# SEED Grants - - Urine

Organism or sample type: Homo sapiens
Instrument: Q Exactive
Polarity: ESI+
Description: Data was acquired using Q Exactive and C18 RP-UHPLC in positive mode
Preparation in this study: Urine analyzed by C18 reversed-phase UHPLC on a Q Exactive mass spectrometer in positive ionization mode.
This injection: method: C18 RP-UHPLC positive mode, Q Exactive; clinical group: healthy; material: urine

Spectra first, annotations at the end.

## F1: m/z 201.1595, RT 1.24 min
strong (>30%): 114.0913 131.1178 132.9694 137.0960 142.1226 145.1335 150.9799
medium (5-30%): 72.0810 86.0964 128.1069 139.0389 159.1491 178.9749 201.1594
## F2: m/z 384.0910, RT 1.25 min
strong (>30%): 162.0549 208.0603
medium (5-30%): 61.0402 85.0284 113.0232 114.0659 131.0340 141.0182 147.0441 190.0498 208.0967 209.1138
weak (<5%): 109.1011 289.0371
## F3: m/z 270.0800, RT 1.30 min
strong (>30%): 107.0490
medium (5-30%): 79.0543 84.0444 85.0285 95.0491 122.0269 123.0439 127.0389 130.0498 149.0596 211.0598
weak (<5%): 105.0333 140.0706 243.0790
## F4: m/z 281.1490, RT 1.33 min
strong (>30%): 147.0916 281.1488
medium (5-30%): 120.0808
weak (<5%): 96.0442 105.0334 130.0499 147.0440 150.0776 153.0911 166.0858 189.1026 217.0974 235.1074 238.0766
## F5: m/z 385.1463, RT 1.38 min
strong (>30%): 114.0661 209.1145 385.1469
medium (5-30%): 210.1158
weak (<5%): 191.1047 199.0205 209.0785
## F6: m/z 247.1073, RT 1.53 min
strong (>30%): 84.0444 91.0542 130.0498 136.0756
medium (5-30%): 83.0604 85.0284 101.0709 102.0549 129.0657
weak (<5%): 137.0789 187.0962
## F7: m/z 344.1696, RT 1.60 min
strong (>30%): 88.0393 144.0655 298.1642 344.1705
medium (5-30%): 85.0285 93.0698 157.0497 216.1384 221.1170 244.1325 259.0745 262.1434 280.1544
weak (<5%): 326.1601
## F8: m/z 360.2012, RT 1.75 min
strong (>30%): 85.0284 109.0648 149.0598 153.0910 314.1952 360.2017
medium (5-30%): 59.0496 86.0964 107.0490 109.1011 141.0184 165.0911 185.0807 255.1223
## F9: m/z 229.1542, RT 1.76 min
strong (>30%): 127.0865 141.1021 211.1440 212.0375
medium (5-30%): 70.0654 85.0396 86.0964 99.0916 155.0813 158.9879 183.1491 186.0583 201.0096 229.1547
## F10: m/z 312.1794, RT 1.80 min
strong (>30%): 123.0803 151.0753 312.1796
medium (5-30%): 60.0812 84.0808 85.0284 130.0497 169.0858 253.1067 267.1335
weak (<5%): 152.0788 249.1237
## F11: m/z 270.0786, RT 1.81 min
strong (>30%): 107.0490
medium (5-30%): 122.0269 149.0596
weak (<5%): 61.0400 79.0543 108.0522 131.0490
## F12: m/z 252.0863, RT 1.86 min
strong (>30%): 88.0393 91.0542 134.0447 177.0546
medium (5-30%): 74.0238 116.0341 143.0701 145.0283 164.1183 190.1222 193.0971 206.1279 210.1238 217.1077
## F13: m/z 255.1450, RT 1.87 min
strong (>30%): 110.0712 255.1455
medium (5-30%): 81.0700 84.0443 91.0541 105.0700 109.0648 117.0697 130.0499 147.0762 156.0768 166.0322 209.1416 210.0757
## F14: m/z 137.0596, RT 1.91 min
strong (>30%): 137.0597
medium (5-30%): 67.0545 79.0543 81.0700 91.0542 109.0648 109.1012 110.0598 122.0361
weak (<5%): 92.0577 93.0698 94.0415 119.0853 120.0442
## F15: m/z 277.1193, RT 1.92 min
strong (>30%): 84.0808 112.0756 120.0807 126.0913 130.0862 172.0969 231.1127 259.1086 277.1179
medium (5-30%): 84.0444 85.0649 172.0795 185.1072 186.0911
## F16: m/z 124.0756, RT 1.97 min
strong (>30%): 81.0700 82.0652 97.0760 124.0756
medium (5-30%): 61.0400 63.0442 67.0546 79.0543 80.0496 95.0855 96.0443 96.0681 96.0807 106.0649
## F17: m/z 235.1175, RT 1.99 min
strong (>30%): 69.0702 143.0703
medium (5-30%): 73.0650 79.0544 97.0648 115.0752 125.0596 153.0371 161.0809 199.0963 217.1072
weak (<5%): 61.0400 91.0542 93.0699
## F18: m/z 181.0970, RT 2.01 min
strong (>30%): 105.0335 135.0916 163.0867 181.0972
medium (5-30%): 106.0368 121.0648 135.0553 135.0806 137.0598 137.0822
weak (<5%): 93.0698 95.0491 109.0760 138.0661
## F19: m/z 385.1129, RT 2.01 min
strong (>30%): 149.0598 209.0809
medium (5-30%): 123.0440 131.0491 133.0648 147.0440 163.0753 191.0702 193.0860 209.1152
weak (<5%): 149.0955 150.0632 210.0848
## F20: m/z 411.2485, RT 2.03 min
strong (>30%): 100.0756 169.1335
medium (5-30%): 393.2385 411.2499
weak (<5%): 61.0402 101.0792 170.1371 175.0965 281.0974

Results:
F1 (201.1595): Ion C10H21N2O2+, likely [M+H]+ of C10H20N2O2; structure open. (p = 0.98).
Annotated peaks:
72.0810 C4H10N+
86.0964 C5H12N+
114.0913 C6H12NO+ (C4H9NO lost)
128.1069 C7H14NO+ (C3H7NO lost)
131.1178 C6H15N2O+ (C4H6O lost)
137.0960 C9H13O+ (CH8N2O lost)
142.1226 C8H16NO+ (C2H5NO lost)
145.1335 C7H17N2O+ (C3H4O lost)
159.1491 C8H19N2O+ (C2H2O lost)
201.1594 precursor
F2 (384.0910): Ion C16H18NO10+, likely [M+H]+ of C16H17NO10; structure open. Class: Organooxygen compounds. (p = 0.95).
Annotated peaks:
85.0284 C4H5O2+
113.0232 C5H5O3+
131.0340 C5H7O4+
141.0182 C6H5O4+
147.0441 C9H7O2+
162.0549 C9H8NO2+
190.0498 C10H8NO3+
208.0603 C10H10NO4+
208.0967 C11H14NO3+
F3 (270.0800): Ion C12H16NO4S+, likely [M+H]+ of C12H15NO4S; structure open. Class: Carboxylic acids and derivatives. (p = 0.94).
Annotated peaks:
79.0543 C6H7+
84.0444 C4H6NO+
85.0285 C4H5O2+
95.0491 C6H7O+
107.0490 C7H7O+
122.0269 C3H8NO2S+
123.0439 C7H7O2+
127.0389 C6H7O3+
130.0498 C5H8NO3+
149.0596 C9H9O2+
Chance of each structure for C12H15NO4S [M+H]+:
NC(CSC(CC(=O)O)c1ccccc1)C(=O)O (in silico), p=0.21
not listed, p=0.79
F4 (281.1490): Level 4: C14H20N2O4 | [M+H]+.
Annotated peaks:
96.0442 C5H6NO+
105.0334 C7H5O+
120.0808 C8H10N+
130.0499 C5H8NO3+
147.0440 C9H7O2+
147.0916 C9H11N2+
153.0911 C9H13O2+
166.0858 C9H12NO2+
189.1026 C11H13N2O+ (C3H8O3 lost)
217.0974 C12H13N2O2+ (C2H8O2 lost)
235.1074 C12H15N2O3+ (C2H6O lost)
281.1488 precursor
F5 (385.1463): Ion C16H26NaO9+, likely [M+Na]+ of C16H26O9; structure open. (p = 0.95).
Annotated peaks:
191.1047 C10H16NaO2+
199.0205 C6H8NaO6+
209.0785 C9H14NaO4+
209.1145 C10H18NaO3+
385.1469 precursor
F6 (247.1073): Phenylacetylglutamine, NC(=O)CCC(NC(=O)Cc1ccccc1)C(=O)O; C13H16N2O4, [M+H-H2O]+. No standard was run. Class: Carboxylic acids and derivatives.
Annotated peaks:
83.0604 C4H7N2+
84.0444 C4H6NO+
85.0284 C4H5O2+
91.0542 C7H7+ benzyl/tropylium
101.0709 C4H9N2O+
102.0549 C4H8NO2+
129.0657 C5H9N2O2+
130.0498 C5H8NO3+ (*C(CCC(N)=O)C(=O)O)
136.0756 C8H10NO+ (*NC(=O)Cc1ccccc1)
Chance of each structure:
Phenylacetylglutamine, NC(=O)CCC(NC(=O)Cc1ccccc1)C(=O)O as [M+H-H2O]+, p=0.90
Antineoplaston A10, O=C1CCC(NC(=O)Cc2ccccc2)C(=O)N1 as [M+H]+, p=0.07
not listed, p=0.03
F7 (344.1696): Ion C16H26NO7+, likely [M+H]+ of C16H25NO7; structure open. Class: Carboxylic acids and derivatives. (p = 0.91).
Annotated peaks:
85.0285 C4H5O2+
88.0393 C3H6NO2+
93.0698 C7H9+
144.0655 C6H10NO3+
157.0497 C7H9O4+
216.1384 C14H18NO+
221.1170 C13H17O3+
244.1325 C15H18NO2+
262.1434 C15H20NO3+ (CH6O4 lost)
280.1544 C15H22NO4+ (CH2O2 + H2O lost)
298.1642 C15H24NO5+ (CH2O2 lost)
326.1601 C16H24NO6+ (H2O lost)
344.1705 precursor
F8 (360.2012): The ion is C17H30NO7+. Class: Fatty Acyls.
Annotated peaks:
59.0496 C3H7O+
85.0284 C4H5O2+
86.0964 C5H12N+
107.0490 C7H7O+
109.0648 C7H9O+
109.1011 C8H13+
141.0184 C6H5O4+
149.0598 C9H9O2+
153.0910 C9H13O2+
165.0911 C10H13O2+
185.0807 C9H13O4+
255.1223 C13H19O5+
314.1952 C16H28NO5+ (CH2O2 lost)
360.2017 precursor
F9 (229.1542): Ion C11H21N2O3+, likely [M+H]+ of C11H20N2O3; structure open. Class: Carboxylic acids and derivatives.
Annotated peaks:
70.0654 C4H8N+
85.0396 C3H5N2O+
86.0964 C5H12N+
99.0916 C5H11N2+
127.0865 C6H11N2O+
141.1021 C7H13N2O+ (C4H8O2 lost)
155.0813 C7H11N2O2+ (C4H10O lost)
183.1491 C10H19N2O+ (CH2O2 lost)
211.1440 C11H19N2O2+ (H2O lost)
229.1547 precursor
F10 (312.1794): The ion is C16H26NO5+. Class: Fatty Acyls. (p = 0.97).
Annotated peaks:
60.0812 C3H10N+
84.0808 C5H10N+
85.0284 C4H5O2+
123.0803 C8H11O+
130.0497 C5H8NO3+
151.0753 C9H11O2+
169.0858 C9H13O3+
253.1067 C13H17O5+ (C3H9N lost)
312.1796 precursor
F11 (270.0786): Ion C12H16NO4S+, likely [M+H]+ of C12H15NO4S; structure open. Class: Carboxylic acids and derivatives.
Annotated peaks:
79.0543 C6H7+
107.0490 C7H7O+
122.0269 C3H8NO2S+
149.0596 C9H9O2+
Chance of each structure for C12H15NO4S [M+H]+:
NC(CSC(CC(=O)O)c1ccccc1)C(=O)O (in silico), p=0.21
not listed, p=0.79
F12 (252.0863): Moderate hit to Phenylacetylaspartic acid, O=C(O)CC(NC(=O)Cc1ccccc1)C(=O)O; C12H13NO5 as [M+H]+. The formula is firmer than the structure. Class: Carboxylic acids and derivatives.
Annotated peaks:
74.0238 C2H4NO2+
88.0393 C3H6NO2+
91.0542 C7H7+
116.0341 C4H6NO3+
134.0447 C4H8NO4+
F13 (255.1450): Ion C11H19N4O3+, likely [M+H]+ of C11H18N4O3; structure open. Class: Carboxylic acids and derivatives. (p = 0.97).
Annotated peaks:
81.0700 C6H9+
84.0443 C4H6NO+
91.0541 C7H7+
105.0700 C8H9+
109.0648 C7H9O+
110.0712 C5H8N3+
117.0697 C9H9+
130.0499 C5H8NO3+
147.0762 C5H11N2O3+
156.0768 C6H10N3O2+ (C5H9NO lost)
255.1455 precursor
F14 (137.0596): The ion is C8H9O2+. (p = 1.00).
Annotated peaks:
67.0545 C5H7+ (C3H2O2 lost)
79.0543 C6H7+ (C2H2O2 lost)
81.0700 C6H9+ (C2O2 lost)
91.0542 C7H7+ (CH2O2 lost)
93.0698 C7H9+ (CO2 lost)
94.0415 C6H6O+•
109.0648 C7H9O+ (CO lost)
122.0361 C7H6O2+•
137.0597 precursor
F15 (277.1193): Ion C14H17N2O4+, likely [M+H]+ of C14H16N2O4; structure open. Class: Carboxylic acids and derivatives.
Annotated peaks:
84.0444 C4H6NO+
84.0808 C5H10N+
85.0649 C5H9O+
112.0756 C6H10NO+
120.0807 C8H10N+
126.0913 C7H12NO+
130.0862 C6H12NO2+
172.0969 C8H14NO3+
185.1072 C12H13N2+ (C2H4O4 lost)
186.0911 C12H12NO+ (C2H5NO3 lost)
231.1127 C13H15N2O2+ (CH2O2 lost)
259.1086 C14H15N2O3+ (H2O lost)
277.1179 precursor
Chance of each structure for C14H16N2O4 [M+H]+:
3-(5-benzyl-3,6-dioxopiperazin-2-yl)propanoic acid, O=C(O)CCC1NC(=O)C(Cc2ccccc2)NC1=O, p=0.16
not listed, p=0.84
F16 (124.0756): The ion is C7H10NO+.
Annotated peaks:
67.0546 C5H7+ (C2H3NO lost)
79.0543 C6H7+ (CH3NO lost)
80.0496 C5H6N+ (C2H4O lost)
81.0700 C6H9+ (HNCO lost)
82.0652 C5H8N+ (C2H2O lost)
96.0443 C5H6NO+ (C2H4 lost)
96.0807 C6H10N+ (CO lost)
106.0649 C7H8N+ (H2O lost)
124.0756 precursor
F17 (235.1175): Ion C10H19O6+, likely [M+H]+ of C10H18O6; structure open. Class: Hydroxy acids and derivatives. (p = 0.97).
Annotated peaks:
69.0702 C5H9+
73.0650 C4H9O+
79.0544 C6H7+
91.0542 C7H7+
93.0699 C7H9+
97.0648 C6H9O+
115.0752 C6H11O2+
125.0596 C7H9O2+
143.0703 C7H11O3+ (C3H8O3 lost)
161.0809 C7H13O4+ (C3H6O2 lost)
199.0963 C10H15O4+ (2 H2O lost)
217.1072 C10H17O5+ (H2O lost)
Chance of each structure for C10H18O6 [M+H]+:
7-(2,3-dihydroxypropoxy)-7-oxoheptanoic acid, O=C(O)CCCCCC(=O)OCC(O)CO (in silico), p=0.12
O=C(O)CCCCCC(=O)OC(CO)CO (in silico), p=0.05
CC(CC(C)C(=O)OC(CO)CO)C(=O)O, p=0.03
not listed, p=0.80
F18 (181.0970): The ion is C9H13N2O2+.
Annotated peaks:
93.0698 C7H9+ (C2H4N2O2 lost)
95.0491 C6H7O+ (C3H6N2O lost)
105.0335 C7H5O+ (C2H8N2O lost)
109.0760 C6H9N2+ (C3H4O2 lost)
121.0648 C8H9O+ (CH4N2O lost)
135.0553 C7H7N2O+ (C2H6O lost)
135.0916 C8H11N2+ (CH2O2 lost)
137.0598 C8H9O2+ (CH4N2 lost)
163.0867 C9H11N2O+ (H2O lost)
181.0972 precursor
F19 (385.1129): The ion is C17H21O10+.
Annotated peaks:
123.0440 C7H7O2+
131.0491 C9H7O+
133.0648 C9H9O+
147.0440 C9H7O2+
149.0598 C9H9O2+
163.0753 C10H11O2+
191.0702 C11H11O3+
193.0860 C11H13O3+
209.0809 C11H13O4+
F20 (411.2485): Ion formula probably C21H35N2O6+. (p = 0.53).
Annotated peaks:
100.0756 C5H10NO+
169.1335 C9H17N2O+
393.2385 C21H33N2O5+ (H2O lost)
411.2499 precursor
